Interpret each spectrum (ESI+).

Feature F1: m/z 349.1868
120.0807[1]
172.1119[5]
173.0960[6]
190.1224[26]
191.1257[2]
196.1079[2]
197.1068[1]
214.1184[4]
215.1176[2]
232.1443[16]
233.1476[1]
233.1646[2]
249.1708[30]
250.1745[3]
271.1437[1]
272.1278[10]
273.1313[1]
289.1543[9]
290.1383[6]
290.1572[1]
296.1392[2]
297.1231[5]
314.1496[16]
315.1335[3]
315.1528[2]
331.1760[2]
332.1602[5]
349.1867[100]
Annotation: Likely formula C17H24N4O4 ([M+H]+, ion C17H25N4O4+). Elutes at 2.2 min.
Assigned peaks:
349.1867 C17H25N4O4+ precursor
332.1602 C17H22N3O4+
331.1760 C17H23N4O3+
314.1496 C17H20N3O3+
296.1392 C17H18N3O2+
290.1383 C16H20NO4+
289.1543 C16H21N2O3+
272.1278 C16H18NO3+
249.1708 C13H21N4O+
233.1646 C14H21N2O+
232.1443 C13H18N3O+
215.1176 C13H15N2O+
214.1184 C9H16N3O3+
197.1068 C13H13N2+
196.1079 C9H14N3O2+
190.1224 C12H16NO+
173.0960 C12H13O+
172.1119 C12H14N+

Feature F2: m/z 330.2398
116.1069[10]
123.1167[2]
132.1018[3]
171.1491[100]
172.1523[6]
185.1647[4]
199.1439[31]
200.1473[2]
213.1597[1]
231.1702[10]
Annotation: Likely formula C16H31N3O4 ([M+H]+, ion C16H32N3O4+). Elutes at 2.3 min.
Structure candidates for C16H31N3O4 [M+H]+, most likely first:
Val-Val-Ile, CCC(C)C(NC(=O)C(NC(=O)C(N)C(C)C)C(C)C)C(=O)O: 0.25
Val-Val-Leu, CC(C)CC(NC(=O)C(NC(=O)C(N)C(C)C)C(C)C)C(=O)O: 0.16
something else: 0.59
Assigned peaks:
231.1702 C11H23N2O3+
199.1439 C10H19N2O2+
185.1647 C10H21N2O+
171.1491 C9H19N2O+
116.1069 C6H14NO+

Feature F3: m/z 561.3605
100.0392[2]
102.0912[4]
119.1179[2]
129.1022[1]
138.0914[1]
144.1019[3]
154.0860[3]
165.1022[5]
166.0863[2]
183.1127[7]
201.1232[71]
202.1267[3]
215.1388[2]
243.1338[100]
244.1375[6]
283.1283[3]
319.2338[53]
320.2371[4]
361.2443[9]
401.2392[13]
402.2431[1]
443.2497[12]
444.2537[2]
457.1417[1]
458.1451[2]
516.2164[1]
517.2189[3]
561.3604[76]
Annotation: C25H48N6O8, seen as [M+H]+. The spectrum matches deferoxamine, CC(=O)N(O)CCCCCNC(=O)CCC(=O)N(O)CCCCCNC(=O)CCC(=O)N(O)CCCCCN (MSI level 2). Isomers are not excluded. Class: Organic acids and derivatives / Carboxylic acids and derivatives. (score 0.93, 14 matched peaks). Elutes at 2.3 min.
Assigned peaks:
561.3604 C25H49N6O8+ precursor
443.2497 C20H35N4O7+
401.2392 C18H33N4O6+
361.2443 C16H33N4O5+
319.2338 C14H31N4O4+ (*N(O)CCCCCNC(=O)CCC(=O)N(O)CCCCCN)
283.1283 C13H19N2O5+
243.1338 C11H19N2O4+ (*C(=O)CCC(=O)NCCCCCN(O)C(C)=O)
201.1232 C9H17N2O3+
183.1127 C9H15N2O2+
166.0863 C9H12NO2+
165.1022 C9H13N2O+
154.0860 C8H12NO2+
144.1019 C7H14NO2+ (*CCCCCN(O)C(C)=O)
138.0914 C8H12NO+
119.1179 C5H15N2O+ (*N(O)CCCCCN)
102.0912 C5H12NO+
100.0392 C4H6NO2+

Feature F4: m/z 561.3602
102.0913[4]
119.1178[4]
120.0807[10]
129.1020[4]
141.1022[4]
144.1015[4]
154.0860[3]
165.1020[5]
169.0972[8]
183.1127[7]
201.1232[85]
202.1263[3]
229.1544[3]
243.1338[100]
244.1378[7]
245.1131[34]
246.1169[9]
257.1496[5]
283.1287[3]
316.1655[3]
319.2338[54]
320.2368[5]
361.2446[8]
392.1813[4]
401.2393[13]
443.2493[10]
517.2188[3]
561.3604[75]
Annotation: [M+H]+ of C25H48N6O8. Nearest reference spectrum deferoxamine, CC(=O)N(O)CCCCCNC(=O)CCC(=O)N(O)CCCCCNC(=O)CCC(=O)N(O)CCCCCN; the fit is partial, so an isomer is as likely. Class: Organic acids and derivatives > Carboxylic acids and derivatives. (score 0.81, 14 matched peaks). Elutes at 2.4 min.
Assigned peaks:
561.3604 C25H49N6O8+ precursor
443.2493 C20H35N4O7+
401.2393 C18H33N4O6+
361.2446 C16H33N4O5+
319.2338 C14H31N4O4+
283.1287 C13H19N2O5+
243.1338 C11H19N2O4+
201.1232 C9H17N2O3+
183.1127 C9H15N2O2+
165.1020 C9H13N2O+
154.0860 C8H12NO2+
144.1015 C7H14NO2+
119.1178 C5H15N2O+
102.0913 C5H12NO+

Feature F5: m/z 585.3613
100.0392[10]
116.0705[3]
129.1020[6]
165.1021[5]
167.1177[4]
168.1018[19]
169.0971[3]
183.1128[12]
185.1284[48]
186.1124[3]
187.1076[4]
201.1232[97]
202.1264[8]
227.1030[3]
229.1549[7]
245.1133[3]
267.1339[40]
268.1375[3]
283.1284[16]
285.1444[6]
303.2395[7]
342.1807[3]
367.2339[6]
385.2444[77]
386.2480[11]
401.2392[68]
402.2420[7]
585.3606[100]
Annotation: C27H48N6O8, [M+H]+: dehydroxynocardamine or an isomer (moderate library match). O=C1CCC(=O)NCCCCCN(O)C(=O)CCC(=O)NCCCCCN(O)C(=O)CCC(=O)NCCCCCN1. Belongs to Phenylpropanoids and polyketides > Macrolactams. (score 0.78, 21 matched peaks). Elutes at 2.5 min.
Assigned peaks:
585.3606 C27H49N6O8+ precursor
401.2392 C18H33N4O6+
385.2444 C18H33N4O5+
303.2395 C14H31N4O3+
283.1284 C13H19N2O5+
267.1339 C13H19N2O4+
201.1232 C9H17N2O3+
186.1124 C9H16NO3+
185.1284 C9H17N2O2+
183.1128 C9H15N2O2+
168.1018 C9H14NO2+
167.1177 C9H15N2O+
165.1021 C9H13N2O+
100.0392 C4H6NO2+

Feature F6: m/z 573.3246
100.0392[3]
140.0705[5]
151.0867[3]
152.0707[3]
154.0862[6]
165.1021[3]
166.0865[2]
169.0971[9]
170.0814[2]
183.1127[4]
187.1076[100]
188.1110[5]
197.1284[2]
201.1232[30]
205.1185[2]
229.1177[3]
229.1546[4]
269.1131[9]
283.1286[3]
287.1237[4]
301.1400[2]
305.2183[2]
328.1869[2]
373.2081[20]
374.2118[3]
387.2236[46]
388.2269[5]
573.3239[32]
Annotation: 1,11,21-trihydroxy-1,6,11,16,21,26-hexazacyclohentriacontane-2,5,12,15,22,25-hexone, C25H44N6O9, [M+H]+, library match (level 2). SMILES C1CCCNC(=O)CCC(=O)N(O)CCCCNC(=O)CCC(=O)N(O)CCCCCNC(=O)CCC(=O)N1O A positional isomer or stereoisomer could give the same spectrum. (Macrolactams). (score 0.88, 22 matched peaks). Elutes at 2.5 min.
Assigned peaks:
573.3239 C25H45N6O9+ precursor
387.2236 C17H31N4O6+
373.2081 C16H29N4O6+
305.2183 C13H29N4O4+
283.1286 C13H19N2O5+
269.1131 C12H17N2O5+
205.1185 C8H17N2O4+
201.1232 C9H17N2O3+
187.1076 C8H15N2O3+
183.1127 C9H15N2O2+
170.0814 C8H12NO3+
169.0971 C8H13N2O2+
166.0865 C9H12NO2+
165.1021 C9H13N2O+
154.0862 C8H12NO2+
152.0707 C8H10NO2+
151.0867 C8H11N2O+
140.0705 C7H10NO2+
100.0392 C4H6NO2+

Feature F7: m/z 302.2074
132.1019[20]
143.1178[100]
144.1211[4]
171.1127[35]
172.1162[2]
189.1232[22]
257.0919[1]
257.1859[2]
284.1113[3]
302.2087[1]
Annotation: Likely formula C14H27N3O4 ([M+H]+, ion C14H28N3O4+). Elutes at 2.5 min.
Structure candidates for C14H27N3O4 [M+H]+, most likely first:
Gly-Leu-Leu, CC(C)CC(NC(=O)C(CC(C)C)NC(=O)CN)C(=O)O: 0.07
Gly-Leu-Ile, CCC(C)C(NC(=O)C(CC(C)C)NC(=O)CN)C(=O)O: 0.06
CC(C)CC(N)C(=O)NCC(=O)NC(CC(C)C)C(=O)O: 0.05
something else: 0.82
Assigned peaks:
302.2087 C14H28N3O4+ precursor
189.1232 C8H17N2O3+
171.1127 C8H15N2O2+
143.1178 C7H15N2O+
132.1019 C6H14NO2+

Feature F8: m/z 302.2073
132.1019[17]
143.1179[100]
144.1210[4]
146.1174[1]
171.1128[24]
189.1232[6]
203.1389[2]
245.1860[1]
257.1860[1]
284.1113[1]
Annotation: Likely formula C14H27N3O4 ([M+H]+, ion C14H28N3O4+). Likely class: Polypeptides. Elutes at 2.6 min.
Structure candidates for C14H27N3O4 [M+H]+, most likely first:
Val-Ala-Ile, CCC(C)C(NC(=O)C(C)NC(=O)C(N)C(C)C)C(=O)O: 0.12
Val-Ala-Leu, CC(C)CC(NC(=O)C(C)NC(=O)C(N)C(C)C)C(=O)O: 0.09
something else: 0.79
Assigned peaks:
189.1232 C8H17N2O3+
171.1128 C8H15N2O2+
143.1179 C7H15N2O+
132.1019 C6H14NO2+

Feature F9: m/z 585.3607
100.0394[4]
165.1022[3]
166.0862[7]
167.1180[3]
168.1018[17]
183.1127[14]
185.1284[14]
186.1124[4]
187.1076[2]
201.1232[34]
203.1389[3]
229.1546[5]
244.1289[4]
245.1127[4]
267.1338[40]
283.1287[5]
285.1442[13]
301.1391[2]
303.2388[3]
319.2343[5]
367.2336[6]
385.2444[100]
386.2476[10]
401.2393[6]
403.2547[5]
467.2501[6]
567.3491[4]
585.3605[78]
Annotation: C27H48N6O8, seen as [M+H]+. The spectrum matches dehydroxynocardamine, O=C1CCC(=O)NCCCCCN(O)C(=O)CCC(=O)NCCCCCN(O)C(=O)CCC(=O)NCCCCCN1 (MSI level 2). (Macrolactams). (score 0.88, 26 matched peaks). Elutes at 2.8 min.
Assigned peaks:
585.3605 C27H49N6O8+ precursor
467.2501 C22H35N4O7+
403.2547 C18H35N4O6+
401.2393 C18H33N4O6+
385.2444 C18H33N4O5+
319.2343 C14H31N4O4+
303.2388 C14H31N4O3+
301.1391 C13H21N2O6+
285.1442 C13H21N2O5+
283.1287 C13H19N2O5+
267.1338 C13H19N2O4+
203.1389 C9H19N2O3+
201.1232 C9H17N2O3+
186.1124 C9H16NO3+
185.1284 C9H17N2O2+
183.1127 C9H15N2O2+
168.1018 C9H14NO2+
167.1180 C9H15N2O+
166.0862 C9H12NO2+
165.1022 C9H13N2O+
100.0394 C4H6NO2+

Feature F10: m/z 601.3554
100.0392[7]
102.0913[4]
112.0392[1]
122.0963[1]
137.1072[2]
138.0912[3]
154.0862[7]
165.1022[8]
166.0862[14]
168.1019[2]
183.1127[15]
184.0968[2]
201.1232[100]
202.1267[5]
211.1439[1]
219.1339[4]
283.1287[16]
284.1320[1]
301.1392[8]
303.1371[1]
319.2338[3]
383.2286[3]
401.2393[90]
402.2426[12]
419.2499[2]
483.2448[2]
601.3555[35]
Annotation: [M+H]+ of deferrioxamine E (C27H48N6O9); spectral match. O=C1CCC(=O)N(O)CCCCCNC(=O)CCC(=O)N(O)CCCCCNC(=O)CCC(=O)N(O)CCCCCN1 Regioisomers cannot be ruled out by MS2. Class: Phenylpropanoids and polyketides > Macrolactams. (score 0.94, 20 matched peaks). Elutes at 3.0 min.
Assigned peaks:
601.3555 C27H49N6O9+ precursor
483.2448 C22H35N4O8+
419.2499 C18H35N4O7+
401.2393 C18H33N4O6+
319.2338 C14H31N4O4+
283.1287 C13H19N2O5+
219.1339 C9H19N2O4+
201.1232 C9H17N2O3+
183.1127 C9H15N2O2+
168.1019 C9H14NO2+
166.0862 C9H12NO2+
165.1022 C9H13N2O+
154.0862 C8H12NO2+
138.0912 C8H12NO+
112.0392 C5H6NO2+
102.0913 C5H12NO+
100.0392 C4H6NO2+

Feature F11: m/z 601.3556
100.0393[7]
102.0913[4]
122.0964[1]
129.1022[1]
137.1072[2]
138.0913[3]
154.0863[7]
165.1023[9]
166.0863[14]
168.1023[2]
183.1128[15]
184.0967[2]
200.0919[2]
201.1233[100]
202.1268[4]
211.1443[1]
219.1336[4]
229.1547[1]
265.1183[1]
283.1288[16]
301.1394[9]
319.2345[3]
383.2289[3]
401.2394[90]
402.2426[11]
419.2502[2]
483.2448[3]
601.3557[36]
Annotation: [M+H]+ of deferrioxamine E (C27H48N6O9); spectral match. O=C1CCC(=O)N(O)CCCCCNC(=O)CCC(=O)N(O)CCCCCNC(=O)CCC(=O)N(O)CCCCCN1. (Macrolactams). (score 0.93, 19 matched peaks). Elutes at 3.1 min.
Assigned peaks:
601.3557 C27H49N6O9+ precursor
483.2448 C22H35N4O8+
419.2502 C18H35N4O7+
401.2394 C18H33N4O6+
319.2345 C14H31N4O4+
219.1336 C9H19N2O4+
201.1233 C9H17N2O3+
183.1128 C9H15N2O2+
168.1023 C9H14NO2+
166.0863 C9H12NO2+
165.1023 C9H13N2O+
154.0863 C8H12NO2+
138.0913 C8H12NO+
102.0913 C5H12NO+
100.0393 C4H6NO2+

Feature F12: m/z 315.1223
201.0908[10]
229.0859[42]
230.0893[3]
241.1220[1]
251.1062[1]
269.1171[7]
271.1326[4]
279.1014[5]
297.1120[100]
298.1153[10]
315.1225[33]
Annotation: The ion is C18H19O5+. Elutes at 4.6 min.
Assigned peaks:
315.1225 C18H19O5+ precursor
297.1120 C18H17O4+
279.1014 C18H15O3+
271.1326 C17H19O3+
269.1171 C17H17O3+
229.0859 C14H13O3+
201.0908 C13H13O2+

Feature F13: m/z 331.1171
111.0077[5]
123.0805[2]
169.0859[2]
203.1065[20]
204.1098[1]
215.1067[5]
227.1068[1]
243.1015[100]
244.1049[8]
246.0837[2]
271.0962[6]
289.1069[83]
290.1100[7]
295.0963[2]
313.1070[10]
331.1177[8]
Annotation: Likely formula C18H18O6 ([M+H]+, ion C18H19O6+). Elutes at 4.6 min.
Structure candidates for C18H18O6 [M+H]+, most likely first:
Phaeochromycin B, CCCc1cc(O)c2c(c1-c1cc(O)cc(=O)o1)CC(O)CC2=O: 0.23
CCCC1(O)CC(=O)c2c(Cc3cc(O)cc(=O)o3)cccc2O1: 0.11
CC1(c2ccc(C3(C)CC(=O)OC(=O)C3)cc2)CC(=O)OC(=O)C1: 0.09
CCc1c(O)c(C)c(O)c2c1OC1=CC(O)=C(C(C)=O)C(=O)C12C: 0.06
something else: 0.51
Assigned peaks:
331.1177 C18H19O6+ precursor
313.1070 C18H17O5+
289.1069 C16H17O5+
271.0962 C16H15O4+
243.1015 C15H15O3+
215.1067 C14H15O2+
203.1065 C13H15O2+
111.0077 C5H3O3+

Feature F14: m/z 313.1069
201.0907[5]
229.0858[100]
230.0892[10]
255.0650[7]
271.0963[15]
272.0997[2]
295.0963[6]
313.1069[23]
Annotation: The ion is C18H17O5+. Elutes at 4.7 min.
Assigned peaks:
313.1069 C18H17O5+ precursor
295.0963 C18H15O4+
271.0963 C16H15O4+
255.0650 C15H11O4+
229.0858 C14H13O3+
201.0907 C13H13O2+

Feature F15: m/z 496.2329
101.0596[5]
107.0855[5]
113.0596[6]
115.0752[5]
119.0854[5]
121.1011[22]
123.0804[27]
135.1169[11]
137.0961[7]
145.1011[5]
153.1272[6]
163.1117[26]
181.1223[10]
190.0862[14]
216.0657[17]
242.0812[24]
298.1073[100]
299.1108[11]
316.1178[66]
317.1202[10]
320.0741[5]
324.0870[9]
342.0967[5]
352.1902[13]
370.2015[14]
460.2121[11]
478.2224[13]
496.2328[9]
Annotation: The ion is C28H34NO7+. Elutes at 4.8 min.
Assigned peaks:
496.2328 C28H34NO7+ precursor
478.2224 C28H32NO6+
460.2121 C28H30NO5+
370.2015 C22H28NO4+
352.1902 C22H26NO3+
342.0967 C18H16NO6+
324.0870 C18H14NO5+
316.1178 C17H18NO5+
298.1073 C17H16NO4+
242.0812 C14H12NO3+
216.0657 C12H10NO3+
190.0862 C11H12NO2+
181.1223 C11H17O2+
163.1117 C11H15O+
153.1272 C10H17O+
145.1011 C11H13+
137.0961 C9H13O+
135.1169 C10H15+
123.0804 C8H11O+
121.1011 C9H13+
119.0854 C9H11+
115.0752 C6H11O2+
113.0596 C6H9O2+
107.0855 C8H11+
101.0596 C5H9O2+

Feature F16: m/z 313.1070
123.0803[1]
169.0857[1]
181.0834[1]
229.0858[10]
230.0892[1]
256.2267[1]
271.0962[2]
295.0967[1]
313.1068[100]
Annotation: Likely formula C18H16O5 ([M+H]+, ion C18H17O5+). Elutes at 5.4 min.
Structure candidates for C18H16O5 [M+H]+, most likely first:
Phaeochromycin C, CCCc1cc(=O)c2c(Cc3cc(O)cc(=O)o3)cccc2o1: 0.26
Phaeochromycin A, CCCc1cc(O)c2c(O)cccc2c1-c1cc(O)cc(=O)o1: 0.25
2,6-diacetyl-8,9b-dimethyldibenzofuran-1,3-dione, CC(=O)c1cc(C)cc2c1OC1=CC(=O)C(C(C)=O)C(=O)C12C: 0.05
something else: 0.44
Assigned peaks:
313.1068 C18H17O5+ precursor
295.0967 C18H15O4+
271.0962 C16H15O4+
229.0858 C14H13O3+
123.0803 C8H11O+

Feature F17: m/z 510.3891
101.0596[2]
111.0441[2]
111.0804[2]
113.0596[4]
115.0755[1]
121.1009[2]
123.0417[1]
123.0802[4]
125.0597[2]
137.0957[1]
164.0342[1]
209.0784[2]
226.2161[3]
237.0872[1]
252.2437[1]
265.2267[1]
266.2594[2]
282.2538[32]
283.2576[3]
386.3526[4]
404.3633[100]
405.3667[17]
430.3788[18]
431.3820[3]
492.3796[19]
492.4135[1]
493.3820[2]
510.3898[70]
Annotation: Formula C28H51N3O5 ([M+H]+), rings plus double bonds: 5. No structure assigned. Elutes at 5.6 min.
Assigned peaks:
510.3898 C28H52N3O5+ precursor
492.3796 C28H50N3O4+
430.3788 C27H48N3O+
404.3633 C25H46N3O+
386.3526 C25H44N3+
282.2538 C16H32N3O+

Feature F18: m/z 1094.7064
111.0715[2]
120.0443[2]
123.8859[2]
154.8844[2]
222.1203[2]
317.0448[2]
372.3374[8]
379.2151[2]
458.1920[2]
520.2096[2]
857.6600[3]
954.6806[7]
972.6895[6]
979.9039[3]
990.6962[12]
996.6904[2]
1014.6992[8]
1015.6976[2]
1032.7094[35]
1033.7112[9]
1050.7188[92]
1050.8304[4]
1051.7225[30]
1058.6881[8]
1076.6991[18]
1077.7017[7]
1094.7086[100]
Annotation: Likely formula C58H99N3O16 ([M+H]+, ion C58H100N3O16+). Elutes at 6.5 min.
Assigned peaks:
1094.7086 C58H100N3O16+ precursor
1076.6991 C58H98N3O15+
1058.6881 C58H96N3O14+
1050.7188 C57H100N3O14+
1032.7094 C57H98N3O13+
1014.6992 C57H96N3O12+
990.6962 C55H96N3O12+
372.3374 C24H42N3+

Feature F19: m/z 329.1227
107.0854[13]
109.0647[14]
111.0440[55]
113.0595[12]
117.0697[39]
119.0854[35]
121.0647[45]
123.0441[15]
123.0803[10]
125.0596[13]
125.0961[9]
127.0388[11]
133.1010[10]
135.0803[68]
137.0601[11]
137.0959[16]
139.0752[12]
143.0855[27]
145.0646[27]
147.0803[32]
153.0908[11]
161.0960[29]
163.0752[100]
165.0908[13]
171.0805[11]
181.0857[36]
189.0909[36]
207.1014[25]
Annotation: Likely formula C15H20O8 ([M+H]+, ion C15H21O8+). Elutes at 6.7 min.
Assigned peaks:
207.1014 C12H15O3+
189.0909 C12H13O2+
181.0857 C10H13O3+
171.0805 C12H11O+
165.0908 C10H13O2+
163.0752 C10H11O2+
161.0960 C11H13O+
153.0908 C9H13O2+
147.0803 C10H11O+
145.0646 C10H9O+
143.0855 C11H11+
139.0752 C8H11O2+
137.0959 C9H13O+
137.0601 C8H9O2+
135.0803 C9H11O+
133.1010 C10H13+
127.0388 C6H7O3+
125.0961 C8H13O+
125.0596 C7H9O2+
123.0803 C8H11O+
123.0441 C7H7O2+
121.0647 C8H9O+
119.0854 C9H11+
117.0697 C9H9+
113.0595 C6H9O2+
111.0440 C6H7O2+
109.0647 C7H9O+
107.0854 C8H11+

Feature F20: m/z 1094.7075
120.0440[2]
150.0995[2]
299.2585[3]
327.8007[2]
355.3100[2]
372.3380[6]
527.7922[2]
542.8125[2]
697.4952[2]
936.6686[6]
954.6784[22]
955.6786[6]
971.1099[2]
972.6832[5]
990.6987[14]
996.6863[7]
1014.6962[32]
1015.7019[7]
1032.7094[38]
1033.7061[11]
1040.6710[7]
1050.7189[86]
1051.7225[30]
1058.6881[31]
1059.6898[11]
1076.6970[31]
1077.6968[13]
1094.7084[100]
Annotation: Likely formula C58H99N3O16 ([M+H]+, ion C58H100N3O16+). Elutes at 6.8 min.
Assigned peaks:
1094.7084 C58H100N3O16+ precursor
1076.6970 C58H98N3O15+
1058.6881 C58H96N3O14+
1050.7189 C57H100N3O14+
1032.7094 C57H98N3O13+
1014.6962 C57H96N3O12+
996.6863 C57H94N3O11+
990.6987 C55H96N3O12+
954.6784 C55H92N3O10+
372.3380 C24H42N3+
299.2585 C18H35O3+

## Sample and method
Instrument: Q Exactive
Study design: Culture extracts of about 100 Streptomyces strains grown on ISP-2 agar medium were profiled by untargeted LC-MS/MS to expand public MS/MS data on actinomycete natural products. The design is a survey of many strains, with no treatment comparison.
Run type: pooled QC
Method: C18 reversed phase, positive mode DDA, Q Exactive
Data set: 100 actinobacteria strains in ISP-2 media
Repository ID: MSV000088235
